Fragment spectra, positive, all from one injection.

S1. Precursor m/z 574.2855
m/z 81.070 intensidad 15 (C6H9+) / m/z 84.081 intensidad 13 (C5H10N+) / m/z 95.085 intensidad 3 / m/z 99.044 intensidad 24 (C5H7O2+) / m/z 102.091 intensidad 12 (C5H12NO+) / m/z 115.039 intensidad 13 (C5H7O3+) / m/z 123.117 intensidad 40 (C9H15+) / m/z 145.049 intensidad 5 (C6H9O4+) / m/z 159.065 intensidad 100 (C7H11O4+) / m/z 176.092 intensidad 4 / m/z 216.123 intensidad 99 (C10H18NO4+) / m/z 242.139 intensidad 5 (C12H20NO4+) / m/z 298.200 intensidad 2 / m/z 320.134 intensidad 4 (C13H22NO8+) / m/z 360.165 intensidad 77 (C16H26NO8+) / m/z 386.181 intensidad 4 / m/z 574.286 intensidad 47 (precursor)
Assignment: Tentative composition C27H44NO12+. Estimated probability 0.78. Elutes at 173 s.

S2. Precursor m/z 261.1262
m/z 107.049 intensidad 3 / m/z 113.107 intensidad 2 / m/z 136.076 intensidad 10 (C8H10NO+) / m/z 141.102 intensidad 5 (C7H13N2O+) / m/z 155.082 intensidad 2 / m/z 169.134 intensidad 10 (C9H17N2O+ (C2H4O2S lost)) / m/z 197.128 intensidad 100 (C10H17N2O2+ (CH4OS lost)) / m/z 233.128 intensidad 2 / m/z 261.124 intensidad 20 (precursor)
Assignment: C11H21N2O3S+; most likely C11H20N2O3S as [M+H]+. No structure assigned. Likely class: Carboxylic acids and derivatives. Estimated probability 0.95. Elutes at 76 s.

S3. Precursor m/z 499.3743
m/z 81.070 intensidad 5 (C6H9+) / m/z 84.081 intensidad 12 (C5H10N+) / m/z 102.091 intensidad 63 (C5H12NO+) / m/z 116.107 intensidad 74 (C6H14NO+) / m/z 123.117 intensidad 14 (C9H15+) / m/z 128.107 intensidad 5 (C7H14NO+) / m/z 142.123 intensidad 4 (C8H16NO+) / m/z 184.170 intensidad 6 (C11H22NO+) / m/z 198.185 intensidad 3 / m/z 285.253 intensidad 2 / m/z 302.196 intensidad 7 (C15H28NO5+) / m/z 316.212 intensidad 3 (C16H30NO5+) / m/z 499.374 intensidad 100 (precursor)
Assignment: C27H51N2O6+; most likely C27H50N2O6 as [M+H]+. No structure assigned. Estimated probability 0.97. Elutes at 104 s.

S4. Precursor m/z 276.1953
m/z 83.086 intensidad 7 (C6H11+) / m/z 107.085 intensidad 1 / m/z 121.101 intensidad 6 (C9H13+) / m/z 125.059 intensidad 2 (C7H9O2+) / m/z 149.096 intensidad 7 (C10H13O+) / m/z 177.091 intensidad 19 (C11H13O2+ (C6H13N lost)) / m/z 194.118 intensidad 40 (C11H16NO2+ (C6H10 lost)) / m/z 207.033 intensidad 4 / m/z 276.195 intensidad 100 (precursor)
Assignment: Composition C17H26NO2+; not identified further. Estimated probability 0.99. Elutes at 175 s.

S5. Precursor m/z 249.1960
m/z 87.092 intensidad 10 (C4H11N2+) / m/z 163.112 intensidad 100 (C11H15O+ (C4H10N2 lost)) / m/z 192.138 intensidad 20 (C12H18NO+ (C3H7N lost)) / m/z 206.154 intensidad 10 (C13H20NO+ (C2H5N lost)) / m/z 249.196 intensidad 16 (precursor)
Assignment: Composition C15H25N2O+; not identified further. Estimated probability 0.97. Elutes at 181 s.

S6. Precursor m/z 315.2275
m/z 113.060 intensidad 100 (C6H9O2+) / m/z 131.070 intensidad 4 (C6H11O3+) / m/z 142.159 intensidad 2 / m/z 168.138 intensidad 2 / m/z 185.165 intensidad 25 (C10H21N2O+) / m/z 212.165 intensidad 5 (C12H22NO2+) / m/z 229.191 intensidad 3 / m/z 315.228 intensidad 11 (precursor)
Assignment: C16H31N2O4+; most likely C16H30N2O4 as [M+H]+. No structure assigned. Estimated probability 0.95. Elutes at 59 s.

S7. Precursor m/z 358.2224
m/z 81.070 intensidad 8 (C6H9+) / m/z 84.081 intensidad 3 / m/z 87.044 intensidad 33 (C4H7O2+) / m/z 104.071 intensidad 3 / m/z 115.039 intensidad 5 (C5H7O3+) / m/z 123.117 intensidad 24 (C9H15+) / m/z 144.102 intensidad 100 (C7H14NO2+) / m/z 170.118 intensidad 3 / m/z 216.124 intensidad 3 / m/z 358.222 intensidad 42 (precursor)
Assignment: Composition C18H32NO6+; not identified further. Estimated probability 0.91. Elutes at 123 s.

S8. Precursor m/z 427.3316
m/z 86.096 intensidad 53 (C5H12N+) / m/z 103.123 intensidad 100 (C5H15N2+) / m/z 163.112 intensidad 86 (C11H15O+) / m/z 265.227 intensidad 78 (C16H29N2O+)
Assignment: C27H43N2O2+; most likely C27H42N2O2 as [M+H]+. No structure assigned. Likely class: Benzene and substituted derivatives. Estimated probability 0.78. Elutes at 191 s.

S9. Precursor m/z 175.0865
m/z 88.022 intensidad 6 / m/z 113.060 intensidad 6 / m/z 118.065 intensidad 71 (C8H8N+ (C2H3NO lost)) / m/z 130.032 intensidad 4 / m/z 130.065 intensidad 39 (C9H8N+ (CH3NO lost)) / m/z 151.938 intensidad 3 / m/z 156.068 intensidad 2 / m/z 157.076 intensidad 100 (C10H9N2+ (H2O lost)) / m/z 158.060 intensidad 35 (C10H8NO+ (NH3 lost)) / m/z 175.087 intensidad 16 (precursor)
Assignment: C10H11N2O+; most likely C10H10N2O as [M+H]+. No structure assigned. Estimated probability 1.00. Elutes at 51 s.
Structure candidates for C10H10N2O [M+H]+, most likely first: 2-amino-1-(1H-indol-3-yl)ethanone, NCC(=O)c1c[nH]c2ccccc12, p=0.33 | other, p=0.67

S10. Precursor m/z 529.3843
m/z 81.070 intensidad 2 / m/z 84.081 intensidad 6 (C5H10N+) / m/z 86.060 intensidad 2 / m/z 86.096 intensidad 2 / m/z 102.091 intensidad 62 (C5H12NO+) / m/z 123.117 intensidad 8 (C9H15+) / m/z 128.107 intensidad 5 (C7H14NO+) / m/z 146.118 intensidad 43 (C7H16NO2+) / m/z 171.076 intensidad 3 (C7H11N2O3+) / m/z 172.133 intensidad 2 / m/z 184.170 intensidad 6 (C11H22NO+) / m/z 206.102 intensidad 1 / m/z 228.196 intensidad 2 / m/z 246.134 intensidad 4 (C11H20NO5+) / m/z 302.196 intensidad 3 (C15H28NO5+) / m/z 346.222 intensidad 5 (C17H32NO6+) / m/z 429.294 intensidad 4 / m/z 529.384 intensidad 100 (precursor)
Assignment: C28H53N2O7+; most likely C28H52N2O7 as [M+H]+. No structure assigned. Estimated probability 0.94. Elutes at 100 s.

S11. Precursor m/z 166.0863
m/z 103.054 intensidad 4 (C8H7+ (CH5NO2 lost)) / m/z 104.079 intensidad 5 / m/z 107.049 intensidad 3 (C7H7O+ (C2H5NO lost)) / m/z 120.081 intensidad 100 (C8H10N+ (CH2O2 lost)) / m/z 122.104 intensidad 3 / m/z 131.049 intensidad 3 (C9H7O+ (H2O + NH3 lost)) / m/z 138.055 intensidad 18 / m/z 166.086 intensidad 24 (precursor)
Assignment: Level 2: Phenylalanine | C9H11NO2 | [M+H]+ | NC(Cc1ccccc1)C(=O)O. Elutes at 42 s.

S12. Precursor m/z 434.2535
m/z 81.070 intensidad 10 (C6H9+) / m/z 84.081 intensidad 4 (C5H10N+) / m/z 123.117 intensidad 38 (C9H15+) / m/z 133.065 intensidad 43 (C9H9O+) / m/z 177.091 intensidad 78 (C11H13O2+) / m/z 194.118 intensidad 5 (C11H16NO2+) / m/z 234.149 intensidad 100 (C14H20NO2+) / m/z 260.165 intensidad 5 (C16H22NO2+) / m/z 284.186 intensidad 3 / m/z 434.254 intensidad 73 (precursor)
Assignment: Tentative composition C24H36NO6+. Another ion of the same compound would help confirm this. Estimated probability 0.69. Elutes at 192 s.

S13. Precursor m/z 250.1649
m/z 81.070 intensidad 2 / m/z 83.049 intensidad 3 / m/z 84.081 intensidad 4 / m/z 99.044 intensidad 3 / m/z 100.076 intensidad 15 (C5H10NO+) / m/z 102.092 intensidad 3 / m/z 123.117 intensidad 3 / m/z 127.075 intensidad 23 (C7H11O2+) / m/z 143.094 intensidad 5 / m/z 144.102 intensidad 100 (C7H14NO2+) / m/z 145.050 intensidad 3 / m/z 159.066 intensidad 3 / m/z 202.108 intensidad 8 (C9H16NO4+ (C2H8O lost)) / m/z 216.123 intensidad 3
Assignment: Composition C11H24NO5+; not identified further. Estimated probability 0.95. Elutes at 149 s.

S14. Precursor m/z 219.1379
m/z 113.060 intensidad 20 (C6H9O2+) / m/z 119.086 intensidad 100 (C9H11+) / m/z 145.101 intensidad 3 / m/z 157.101 intensidad 12 (C12H13+ (C2H6O2 lost)) / m/z 159.117 intensidad 19 (C12H15+ (C2H4O2 lost)) / m/z 171.117 intensidad 3 / m/z 173.132 intensidad 4 / m/z 183.117 intensidad 5 (C14H15+ (2 H2O lost)) / m/z 201.127 intensidad 6 (C14H17O+ (H2O lost))
Assignment: Composition C14H19O2+; not identified further. Estimated probability 1.00. Elutes at 183 s.

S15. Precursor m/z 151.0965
m/z 82.014 intensidad 2 / m/z 86.993 intensidad 2 / m/z 87.044 intensidad 57 (C4H7O2+ (C2H8O2 lost)) / m/z 89.060 intensidad 100 (C4H9O2+ (C2H6O2 lost)) / m/z 100.024 intensidad 12 / m/z 105.003 intensidad 6 / m/z 107.070 intensidad 4 (C4H11O3+ (C2H4O lost)) / m/z 107.085 intensidad 2 / m/z 110.009 intensidad 3 / m/z 118.035 intensidad 4 / m/z 119.016 intensidad 5 / m/z 128.019 intensidad 26 / m/z 133.086 intensidad 3 / m/z 146.030 intensidad 4 / m/z 151.096 intensidad 4 (precursor)
Assignment: Composition C6H15O4+; not identified further. Likely class: Organooxygen compounds. Estimated probability 1.00. Elutes at 26 s.

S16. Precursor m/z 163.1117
m/z 79.054 intensidad 2 (C6H7+ (C5H8O lost)) / m/z 89.060 intensidad 13 / m/z 91.054 intensidad 2 (C7H7+ (C4H8O lost)) / m/z 101.096 intensidad 3 / m/z 105.070 intensidad 13 (C8H9+ (C3H6O lost)) / m/z 107.070 intensidad 3 / m/z 107.086 intensidad 4 (C8H11+ (C3H4O lost)) / m/z 117.070 intensidad 2 (C9H9+ (C2H6O lost)) / m/z 119.086 intensidad 9 (C9H11+ (C2H4O lost)) / m/z 121.065 intensidad 7 (C8H9O+ (C3H6 lost)) / m/z 123.080 intensidad 21 (C8H11O+ (C3H4 lost)) / m/z 130.078 intensidad 2 / m/z 135.080 intensidad 15 (C9H11O+ (C2H4 lost)) / m/z 135.117 intensidad 11 (C10H15+ (CO lost)) / m/z 139.982 intensidad 2 / m/z 145.101 intensidad 2 (C11H13+ (H2O lost)) / m/z 147.080 intensidad 4 (C10H11O+ (CH4 lost)) / m/z 163.112 intensidad 100 (precursor)
Assignment: Composition C11H15O+; not identified further. Estimated probability 1.00. Elutes at 141 s.

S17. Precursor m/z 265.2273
m/z 86.096 intensidad 51 (C5H12N+) / m/z 102.091 intensidad 10 (C5H12NO+) / m/z 103.123 intensidad 63 (C5H15N2+) / m/z 123.117 intensidad 4 (C9H15+) / m/z 146.118 intensidad 3 / m/z 163.112 intensidad 100 (C11H15O+) / m/z 265.227 intensidad 12 (precursor)
Assignment: Composition C16H29N2O+; not identified further. Estimated probability 0.97. Elutes at 120 s.

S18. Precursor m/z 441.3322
m/z 81.070 intensidad 3 / m/z 84.081 intensidad 6 (C5H10N+) / m/z 102.091 intensidad 100 (C5H12NO+) / m/z 123.117 intensidad 9 (C9H15+) / m/z 128.107 intensidad 4 (C7H14NO+) / m/z 140.143 intensidad 12 (C9H18N+) / m/z 184.170 intensidad 3 / m/z 258.170 intensidad 4 (C13H24NO4+) / m/z 441.332 intensidad 76 (precursor)
Assignment: Composition C24H45N2O5+; not identified further. Estimated probability 0.97. Elutes at 90 s.

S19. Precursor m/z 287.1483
m/z 81.070 intensidad 5 (C6H9+) / m/z 89.060 intensidad 100 (C4H9O2+) / m/z 109.065 intensidad 5 (C7H9O+) / m/z 113.060 intensidad 20 (C6H9O2+) / m/z 127.075 intensidad 9 (C7H11O2+) / m/z 133.086 intensidad 83 (C6H13O3+) / m/z 137.060 intensidad 4 (C8H9O2+) / m/z 153.091 intensidad 8 (C9H13O2+) / m/z 156.011 intensidad 2 / m/z 181.086 intensidad 4 / m/z 199.097 intensidad 10 (C10H15O4+ (C4H8O2 lost)) / m/z 287.149 intensidad 70 (precursor)
Assignment: The ion is best explained as C14H23O6+. Elutes at 193 s.

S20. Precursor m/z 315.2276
m/z 113.060 intensidad 100 (C6H9O2+) / m/z 131.070 intensidad 4 / m/z 142.159 intensidad 3 / m/z 168.138 intensidad 2 / m/z 185.165 intensidad 26 (C10H21N2O+) / m/z 212.164 intensidad 4 (C12H22NO2+) / m/z 229.191 intensidad 3 / m/z 315.228 intensidad 34 (precursor)
Assignment: C16H31N2O4+; most likely C16H30N2O4 as [M+H]+. No structure assigned. Estimated probability 0.95. Elutes at 138 s.

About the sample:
Organism: Homo sapiens
Acquired on: Q Exactive
Sample metadata: method: C18 reverse phase, ESI positive, Q Exactive; material: tooth powder; extract: methanol-water (1:1); clinical group: no disease reported
Study: phase2 1000 teeth
